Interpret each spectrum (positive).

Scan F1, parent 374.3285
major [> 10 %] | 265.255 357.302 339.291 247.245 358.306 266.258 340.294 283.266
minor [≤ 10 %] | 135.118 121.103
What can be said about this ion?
Fragments: 357.302 C21H41O4+, 339.291 C21H39O3+, 265.255 C18H33O+. Lipid MG 18:1 (C21H40O4, [M+NH4]+); chains and positions are not fixed. (p = 0.93). RT = 9.9 min

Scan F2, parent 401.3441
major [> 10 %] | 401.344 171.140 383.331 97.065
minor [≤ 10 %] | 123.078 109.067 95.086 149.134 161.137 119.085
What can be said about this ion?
Main product ions: 383.331 C27H43O+, 171.140 C10H19O2+, 97.065 C6H9O+. Composition C27H45O2+; not identified further. Class: Steroids and steroid derivatives. (p = 0.98). RT = 9.9 min.
Chance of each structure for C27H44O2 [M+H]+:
  alfacalcidol, C=C1C(=CC=C2CCCC3(C)C2CCC3C(C)CCCC(C)C)CC(O)CC1O, p=0.30
  3beta-hydroxy-5-cholesten-26-al, CC(C=O)CCCC(C)C1CCC2C3CC=C4CC(O)CCC4(C)C3CCC12C, p=0.05
  CC(C)CCCC(C)C1CCC2C3CCC4=CC(=O)CCC4(C)C3C(O)CC12C, p=0.04
  12alpha-Hydroxycholest-4-en-3-one, CC(C)CCCC(C)C1CCC2C3CCC4=CC(=O)CCC4(C)C3CC(O)C12C, p=0.04
  3-oxocholest-4-en-26-ol, CC(CO)CCCC(C)C1CCC2C3CCC4=CC(=O)CCC4(C)C3CCC12C, p=0.04
  other, p=0.53

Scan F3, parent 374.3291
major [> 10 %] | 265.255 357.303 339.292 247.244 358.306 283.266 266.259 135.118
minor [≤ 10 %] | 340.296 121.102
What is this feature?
Peaks explained: 357.303 C21H41O4+, 265.255 C18H33O+. Lipid MG 18:1 (C21H40O4, [M+NH4]+); chains and positions are not fixed. (p = 0.93). RT = 10.0 min

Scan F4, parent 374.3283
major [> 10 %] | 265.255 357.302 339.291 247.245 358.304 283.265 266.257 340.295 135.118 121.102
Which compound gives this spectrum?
Fragment formulas: 357.302 C21H41O4+, 339.291 C21H39O3+, 265.255 C18H33O+, 247.245 C18H31+. Lipid MG 18:1 (C21H40O4, [M+NH4]+); chains and positions are not fixed. (p = 0.93). RT = 10.1 min

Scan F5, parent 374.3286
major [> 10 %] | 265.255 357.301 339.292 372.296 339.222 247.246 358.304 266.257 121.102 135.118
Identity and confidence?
Peaks explained: 357.301 C21H41O4+, 339.292 C21H39O3+, 265.255 C18H33O+, 135.118 C10H15+, 121.102 C9H13+. Lipid MG 18:1 (C21H40O4, [M+NH4]+); chains and positions are not fixed. (p = 0.92). RT = 10.1 min

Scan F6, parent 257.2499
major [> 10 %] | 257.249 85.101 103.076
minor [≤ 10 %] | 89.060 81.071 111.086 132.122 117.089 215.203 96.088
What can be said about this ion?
Fragments: 215.203 C13H27O2+, 103.076 C5H11O2+, 85.101 C6H13+, 81.071 C6H9+. Composition C16H33O2+; not identified further. (p = 0.97). RT = 10.3 min.
Chance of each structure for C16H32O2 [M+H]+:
  Methyl pentadecanoate, CCCCCCCCCCCCCCC(=O)OC, p=0.21
  Palmitic acid, CCCCCCCCCCCCCCCC(=O)O, p=0.03
  other, p=0.76

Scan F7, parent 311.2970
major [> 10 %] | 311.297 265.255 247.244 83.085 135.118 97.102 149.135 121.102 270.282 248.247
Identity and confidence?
Main product ions: 265.255 C18H33O+, 247.244 C18H31+, 135.118 C10H15+, 83.085 C6H11+. Ion C20H39O2+, likely [M+H]+ of C20H38O2; structure open. (p = 0.97). RT = 10.3 min

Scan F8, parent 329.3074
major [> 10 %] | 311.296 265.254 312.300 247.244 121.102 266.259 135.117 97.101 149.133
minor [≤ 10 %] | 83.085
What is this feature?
Peaks explained: 311.296 C20H39O2+, 265.254 C18H33O+, 247.244 C18H31+, 121.102 C9H13+. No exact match. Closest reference: Methyl 12-hydroxyoctadecanoate, CCCCCCC(O)CCCCCCCCCCC(=O)OC ([M+H]+ 315.2894), shifted by +14.0157 (+CH2). (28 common, 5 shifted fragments) Formula C20H40O3, [M+H]+. Suggests one more CH2 (methylated form or homolog). Treat the relationship as a lead only. RT = 10.3 min

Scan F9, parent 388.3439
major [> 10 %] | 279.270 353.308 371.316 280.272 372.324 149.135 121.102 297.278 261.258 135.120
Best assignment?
Fragments: 371.316 C22H43O4+, 353.308 C22H41O3+, 279.270 C19H35O+, 121.102 C9H13+. Composition C22H46NO4+; not identified further. Class: Glycerolipids. (p = 1.00). RT = 10.3 min

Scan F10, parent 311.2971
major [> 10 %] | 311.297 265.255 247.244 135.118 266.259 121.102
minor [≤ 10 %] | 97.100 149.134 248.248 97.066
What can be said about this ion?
Losses: C2H6O (ethanol) to 265.255. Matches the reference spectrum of FA 18:1 ethyl ester: C20H38O2, ion [M+H]+. May be an in-source fragment of F8. RT = 10.3 min

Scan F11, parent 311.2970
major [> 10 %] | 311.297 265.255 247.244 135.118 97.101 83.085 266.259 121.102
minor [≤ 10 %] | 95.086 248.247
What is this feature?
Fragment formulas: 265.255 C18H33O+, 247.244 C18H31+. Ion C20H39O2+, likely [M+H]+ of C20H38O2; structure open. (p = 0.98). RT = 10.4 min

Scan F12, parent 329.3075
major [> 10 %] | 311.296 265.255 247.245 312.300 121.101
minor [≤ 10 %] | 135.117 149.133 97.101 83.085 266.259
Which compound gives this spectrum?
Fragments: 311.296 C20H39O2+, 265.255 C18H33O+, 247.245 C18H31+, 121.101 C9H13+. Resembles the [M+H]+ spectrum of Methyl 12-hydroxyoctadecanoate (CCCCCCC(O)CCCCCCCCCCC(=O)OC, m/z 315.2894); the precursor differs by +CH2. 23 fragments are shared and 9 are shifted. That gives C20H40O3 ([M+H]+). Suggests one more CH2 (methylated form or homolog). Treat the relationship as a lead only. RT = 10.4 min

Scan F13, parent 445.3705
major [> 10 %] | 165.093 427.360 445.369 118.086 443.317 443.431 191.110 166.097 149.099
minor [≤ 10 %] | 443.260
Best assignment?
Assigned ions: 427.360 C29H47O2+, 165.093 C10H13O2+. Composition C29H49O3+; not identified further. Class: Prenol lipids. (p = 0.96). RT = 10.4 min

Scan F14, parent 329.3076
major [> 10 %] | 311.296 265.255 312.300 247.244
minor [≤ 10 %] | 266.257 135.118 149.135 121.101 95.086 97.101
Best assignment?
Assigned ions: 311.296 C20H39O2+, 265.255 C18H33O+, 247.244 C18H31+, 135.118 C10H15+, 121.101 C9H13+, 95.086 C7H11+. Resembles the [M+H]+ spectrum of Methyl 12-hydroxyoctadecanoate (CCCCCCC(O)CCCCCCCCCCC(=O)OC, m/z 315.2894); the precursor differs by +CH2. (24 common, 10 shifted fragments) Likely C20H40O3, observed as [M+H]+. Likely change: one more CH2 (methylated form or homolog). The link is tentative. RT = 10.4 min

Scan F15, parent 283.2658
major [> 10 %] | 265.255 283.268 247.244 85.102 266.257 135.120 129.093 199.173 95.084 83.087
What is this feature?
Fragment formulas: 265.255 C18H33O+, 247.244 C18H31+, 85.102 C6H13+. Composition C18H35O2+; not identified further. (p = 0.99). RT = 10.4 min

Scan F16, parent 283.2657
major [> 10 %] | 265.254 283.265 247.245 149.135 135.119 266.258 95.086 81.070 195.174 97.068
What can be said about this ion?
Peaks explained: 265.254 C18H33O+, 247.245 C18H31+, 95.086 C7H11+. Composition C18H35O2+; not identified further. (p = 1.00). RT = 10.5 min

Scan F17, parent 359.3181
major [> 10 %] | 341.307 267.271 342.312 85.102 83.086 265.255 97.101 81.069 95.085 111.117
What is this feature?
Main product ions: 341.307 C21H41O3+, 267.271 C18H35O+, 85.102 C6H13+. Composition C21H43O4+; not identified further. Class: Glycerolipids. (p = 1.00). RT = 10.5 min

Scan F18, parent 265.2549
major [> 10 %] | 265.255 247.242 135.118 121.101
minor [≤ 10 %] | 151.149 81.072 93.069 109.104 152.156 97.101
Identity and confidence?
Peaks explained: 247.242 C18H31+, 151.149 C11H19+, 135.118 C10H15+, 121.101 C9H13+. Best ion formula, uncertain: C18H33O+. (p = 0.80). RT = 10.5 min

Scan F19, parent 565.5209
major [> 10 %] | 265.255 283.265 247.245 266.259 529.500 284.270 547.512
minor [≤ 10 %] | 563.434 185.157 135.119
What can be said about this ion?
Main product ions: 547.512 C36H67O3+, 529.500 C36H65O2+, 283.265 C18H35O2+, 265.255 C18H33O+, 247.245 C18H31+, 135.119 C10H15+. Composition C36H69O4+; not identified further. Class: Fatty Acyls. (p = 1.00). RT = 10.5 min

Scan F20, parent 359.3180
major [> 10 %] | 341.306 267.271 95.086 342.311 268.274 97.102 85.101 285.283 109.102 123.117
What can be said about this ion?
Losses: H2O (water) to 341.306. Level 3: C21H42O4 | [M+H]+ | MG 18:0 or isomer. The spectrum gives chain length, not branching or attachment site. RT = 10.6 min

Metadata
Sample origin: Mus musculus
Acquired on: maXis
Preparation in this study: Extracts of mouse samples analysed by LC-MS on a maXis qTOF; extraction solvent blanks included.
Genotype: Cd8a knockout
Model: MUP-uPA
Project: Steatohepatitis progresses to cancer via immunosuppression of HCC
